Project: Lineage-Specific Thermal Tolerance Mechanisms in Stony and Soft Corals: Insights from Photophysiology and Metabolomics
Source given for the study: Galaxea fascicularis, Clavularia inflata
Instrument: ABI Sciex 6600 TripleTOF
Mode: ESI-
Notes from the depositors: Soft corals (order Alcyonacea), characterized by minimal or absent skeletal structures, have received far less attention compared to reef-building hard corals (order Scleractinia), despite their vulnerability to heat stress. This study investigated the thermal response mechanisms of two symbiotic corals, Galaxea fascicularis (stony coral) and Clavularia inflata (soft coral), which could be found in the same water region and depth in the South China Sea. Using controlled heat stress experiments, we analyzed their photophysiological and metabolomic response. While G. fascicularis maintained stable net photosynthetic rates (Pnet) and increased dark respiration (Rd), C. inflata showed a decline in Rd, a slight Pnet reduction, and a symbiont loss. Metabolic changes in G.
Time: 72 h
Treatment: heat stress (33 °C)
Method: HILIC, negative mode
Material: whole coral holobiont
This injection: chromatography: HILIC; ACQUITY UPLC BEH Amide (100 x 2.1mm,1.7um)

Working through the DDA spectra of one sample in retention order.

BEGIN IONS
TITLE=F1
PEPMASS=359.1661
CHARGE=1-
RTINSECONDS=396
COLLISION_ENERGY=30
59.014 12 C2H3O2-
61.990 5
131.081 48 C5H11N2O2-
144.114 12 C6H14N3O-
155.047 12 C6H7N2O3-
156.082 5
169.105 7
173.104 100 C6H13N4O2-
177.961 5
186.136 12 C7H16N5O-
188.098 15
201.132 91
226.124 9
226.140 7 C7H20N3O5-
228.149 5
230.127 13
243.148 78
268.141 13 C11H18N5O3- (C2H5NO3 lost)
269.122 36 C6H17N6O6- (C7H6 lost)
285.170 16 C11H21N6O3- (C2H2O3 lost)
287.136 94 C11H19N4O5- (C2H4N2O lost)
299.139 11
311.136 8
312.133 6 C12H18N5O5- (CH5NO lost)
317.144 6 C12H21N4O6- (CH2N2 lost)
329.157 94 C12H21N6O5- (CH2O lost)
341.160 19 C13H21N6O5- (H2O lost)
359.162 9
END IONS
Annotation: Likely formula C13H24N6O6 ([M-H]-, ion C13H23N6O6-). Likely class: Polypeptides. Estimated probability 0.97.

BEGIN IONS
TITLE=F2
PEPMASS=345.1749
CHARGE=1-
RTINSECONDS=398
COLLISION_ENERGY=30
59.015 10
61.989 3
101.072 3
110.023 15
115.049 10
127.054 5 C10H7-
129.068 4
141.019 9 C6H5O4-
145.098 52 C6H13N2O2-
169.062 14 C7H9N2O3-
172.152 8
181.014 6 C8H5O5-
202.115 5
215.150 12 C9H19N4O2-
216.138 5
222.995 12
223.999 14
224.989 4
229.168 100
241.163 10
271.175 40 C12H23N4O3- (C2H2O3 lost)
282.954 5
283.170 8
315.161 23
315.181 11
END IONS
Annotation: Likely formula C14H26N4O6 ([M-H]-, ion C14H25N4O6-). Likely class: Polypeptides. Estimated probability 0.94.
Chance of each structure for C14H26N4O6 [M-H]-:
- CC(=O)NC(C)C(=O)NC(CO)C(=O)NC(CCCCN)C(=O)O (in silico): 0.14
- not listed: 0.86

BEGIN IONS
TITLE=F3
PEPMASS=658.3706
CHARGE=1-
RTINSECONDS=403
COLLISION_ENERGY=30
59.016 1
141.013 2
526.283 5
526.305 2
526.322 1
570.309 5
570.329 12
574.323 1
596.193 1
596.333 1
614.348 49 C37H43F3N5- (C2H4O lost)
640.359 4 C39H45F3N5- (H2O lost)
658.379 100 C39H47F3N5O- (precursor)
END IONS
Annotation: Formula only (level 4): C39H48F3N5O, [M-H]-.
